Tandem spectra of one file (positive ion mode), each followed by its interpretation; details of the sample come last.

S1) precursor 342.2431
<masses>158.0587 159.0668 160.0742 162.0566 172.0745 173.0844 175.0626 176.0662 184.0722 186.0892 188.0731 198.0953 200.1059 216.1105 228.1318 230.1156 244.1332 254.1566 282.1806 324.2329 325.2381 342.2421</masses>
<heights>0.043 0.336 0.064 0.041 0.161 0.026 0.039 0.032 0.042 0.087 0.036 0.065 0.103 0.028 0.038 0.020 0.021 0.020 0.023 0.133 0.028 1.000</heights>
<assignment>"C10H8NO+" "" "C10H10NO+" "C9H8NO2+" "C11H10NO+" "" "" "" "" "C12H12NO+" "" "" "C13H14NO+" "" "" "C14H16NO2+" "C15H18NO2+" "C17H20NO+" "" "C22H30NO+" "" ""</assignment>
Call: C22H32NO2+; most likely C22H31NO2 as [M+H]+. No structure assigned. Class: Quinolines and derivatives. (p = 0.95). Elutes at 5.2 min.

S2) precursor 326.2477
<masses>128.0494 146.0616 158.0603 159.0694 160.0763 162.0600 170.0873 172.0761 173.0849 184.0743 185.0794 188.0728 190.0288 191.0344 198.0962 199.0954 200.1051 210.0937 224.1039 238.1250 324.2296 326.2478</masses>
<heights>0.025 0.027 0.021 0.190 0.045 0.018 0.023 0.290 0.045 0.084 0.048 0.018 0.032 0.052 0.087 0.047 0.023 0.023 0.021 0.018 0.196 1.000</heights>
<assignment>"C9H6N+" "C9H8NO+" "C10H8NO+" "" "C10H10NO+" "" "" "C11H10NO+" "" "C12H10NO+" "" "" "" "" "" "" "C13H14NO+" "" "" "" "" "C22H32NO+ precursor"</assignment>
Call: C22H32NO+; most likely C22H31NO as [M+H]+. No structure assigned. Class: Quinolines and derivatives. (p = 0.94). Elutes at 5.2 min.
Possible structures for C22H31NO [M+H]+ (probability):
- 2-[(E)-tridec-4-enyl]-1H-quinolin-4-one, CCCCCCCCC=CCCCc1cc(=O)c2ccccc2[nH]1 30%
- 3-[(E)-dodec-1-enyl]-2-methyl-1H-quinolin-4-one, CCCCCCCCCCC=Cc1c(C)[nH]c2ccccc2c1=O 8%
- not listed 62%

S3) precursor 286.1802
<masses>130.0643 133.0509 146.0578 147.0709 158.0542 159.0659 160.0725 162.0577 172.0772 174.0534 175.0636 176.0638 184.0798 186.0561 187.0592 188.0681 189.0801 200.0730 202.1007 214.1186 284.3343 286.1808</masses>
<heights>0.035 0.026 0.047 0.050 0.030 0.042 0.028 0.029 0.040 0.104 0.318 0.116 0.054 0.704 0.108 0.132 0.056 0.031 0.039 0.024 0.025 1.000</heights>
<assignment>"C9H8N+" "" "" "" "" "" "" "" "C11H10NO+" "C10H8NO2+" "" "" "" "C11H8NO2+" "" "" "" "" "" "" "" "C18H24NO2+ precursor"</assignment>
Call: C18H24NO2+; most likely C18H23NO2 as [M+H]+. No structure assigned. Class: Quinolines and derivatives. (p = 0.92). Elutes at 5.2 min.
Possible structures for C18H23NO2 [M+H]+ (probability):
- 1-hydroxy-2-(non-1-en-1-yl)quinolin-4-one, CCCCCCCC=Cc1cc(=O)c2ccccc2n1O 30%
- CCCCCCCC=Cc1[nH]c2ccccc2c(=O)c1O (in silico) 12%
- not listed 58%

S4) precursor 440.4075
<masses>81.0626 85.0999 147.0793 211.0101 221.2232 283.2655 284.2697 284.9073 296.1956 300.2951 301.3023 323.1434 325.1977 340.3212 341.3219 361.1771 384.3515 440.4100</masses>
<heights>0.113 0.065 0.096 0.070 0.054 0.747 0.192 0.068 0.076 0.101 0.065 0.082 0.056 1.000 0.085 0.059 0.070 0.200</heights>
<assignment>"" "C6H13+" "C10H11O+" "" "" "C18H35O2+" "" "" "" "" "" "" "" "C21H42NO2+" "" "" "C23H46NO3+" "C27H54NO3+ precursor"</assignment>
Call: C27H54NO3+; most likely C27H53NO3 as [M+H]+. No structure assigned. Class: Fatty Acyls. (p = 0.93). Elutes at 5.4 min.
Possible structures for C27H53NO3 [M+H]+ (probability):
- CCCCCCCCCCCCCCCC(=O)OCCN1C(C)(C)CC(O)CC1(C)C (in silico) 21%
- not listed 79%

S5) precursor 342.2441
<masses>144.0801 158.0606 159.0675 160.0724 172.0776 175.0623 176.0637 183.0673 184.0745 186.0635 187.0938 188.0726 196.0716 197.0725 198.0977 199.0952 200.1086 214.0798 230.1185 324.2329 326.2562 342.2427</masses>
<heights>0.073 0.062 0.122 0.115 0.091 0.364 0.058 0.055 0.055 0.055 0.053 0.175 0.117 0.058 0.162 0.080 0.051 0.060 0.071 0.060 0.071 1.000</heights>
<assignment>"C10H10N+" "C10H8NO+" "" "" "C11H10NO+" "" "" "" "C12H10NO+" "" "" "C11H10NO2+" "" "" "" "" "C13H14NO+" "" "C14H16NO2+" "C22H30NO+" "" "C22H32NO2+ precursor"</assignment>
Call: The ion is C22H32NO2+. (p = 0.95). Elutes at 5.5 min.

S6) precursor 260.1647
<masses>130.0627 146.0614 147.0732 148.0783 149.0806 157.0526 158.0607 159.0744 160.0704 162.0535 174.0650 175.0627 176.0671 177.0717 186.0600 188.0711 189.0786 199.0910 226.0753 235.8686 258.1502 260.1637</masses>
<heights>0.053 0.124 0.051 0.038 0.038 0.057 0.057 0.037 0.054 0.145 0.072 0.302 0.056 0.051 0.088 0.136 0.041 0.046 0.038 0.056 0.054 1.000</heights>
<assignment>"" "C9H8NO+" "" "" "" "" "C10H8NO+" "" "" "C9H8NO2+" "" "" "" "" "" "C11H10NO2+" "" "" "" "" "" "C16H22NO2+ precursor"</assignment>
Call: C16H22NO2+; most likely C16H21NO2 as [M+H]+. No structure assigned. Class: Quinolines and derivatives. (p = 0.91). Elutes at 5.6 min.
Possible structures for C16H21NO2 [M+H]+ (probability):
- 2-heptyl-3-hydroxy-4(1H)-Quinolone, CCCCCCCc1nc2ccccc2c(O)c1O 18%
- 4-hexyl-3-methoxy-2H-isoquinolin-1-one, CCCCCCc1c(OC)[nH]c(=O)c2ccccc12 3%
- not listed 79%

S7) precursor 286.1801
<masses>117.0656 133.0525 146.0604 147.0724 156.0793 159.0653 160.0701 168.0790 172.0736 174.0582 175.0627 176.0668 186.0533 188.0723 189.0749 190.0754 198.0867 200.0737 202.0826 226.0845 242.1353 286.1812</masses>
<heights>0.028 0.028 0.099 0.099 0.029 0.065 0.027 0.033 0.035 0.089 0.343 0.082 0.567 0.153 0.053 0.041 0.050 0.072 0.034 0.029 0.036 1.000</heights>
<assignment>"" "" "C9H8NO+" "" "C11H10N+" "" "" "C12H10N+" "" "" "" "" "C11H8NO2+" "C11H10NO2+" "" "" "" "" "" "" "" "C18H24NO2+ precursor"</assignment>
Call: C18H24NO2+; most likely C18H23NO2 as [M+H]+. No structure assigned. Class: Quinolines and derivatives. (p = 0.92). Elutes at 5.6 min.
Possible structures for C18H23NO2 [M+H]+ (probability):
- 1-hydroxy-2-(non-1-en-1-yl)quinolin-4-one, CCCCCCCC=Cc1cc(=O)c2ccccc2n1O 30%
- CCCCCCCC=Cc1[nH]c2ccccc2c(=O)c1O (in silico) 12%
- not listed 58%

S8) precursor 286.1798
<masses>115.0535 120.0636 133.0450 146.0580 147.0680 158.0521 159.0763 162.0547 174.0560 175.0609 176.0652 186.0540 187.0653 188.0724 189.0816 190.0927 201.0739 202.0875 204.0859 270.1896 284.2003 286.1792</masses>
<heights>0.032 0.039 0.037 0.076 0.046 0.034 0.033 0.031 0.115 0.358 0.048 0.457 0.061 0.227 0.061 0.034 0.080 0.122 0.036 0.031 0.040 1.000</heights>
<assignment>"C9H7+" "" "" "" "" "" "" "C9H8NO2+" "C10H8NO2+" "" "" "C11H8NO2+" "" "C11H10NO2+" "" "" "" "C12H12NO2+" "" "" "" "C18H24NO2+ precursor"</assignment>
Call: C18H24NO2+; most likely C18H23NO2 as [M+H]+. No structure assigned. (p = 0.91). Elutes at 5.8 min.
Possible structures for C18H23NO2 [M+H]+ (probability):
- 1-hydroxy-2-(non-1-en-1-yl)quinolin-4-one, CCCCCCCC=Cc1cc(=O)c2ccccc2n1O 30%
- CCCCCCCC=Cc1[nH]c2ccccc2c(=O)c1O (in silico) 12%
- not listed 58%

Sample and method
Source: Pseudomonas aeruginosa
Mass spectrometer: microTOF LC
Strain: PA14
Extract: ethyl acetate/methanol
Genotype: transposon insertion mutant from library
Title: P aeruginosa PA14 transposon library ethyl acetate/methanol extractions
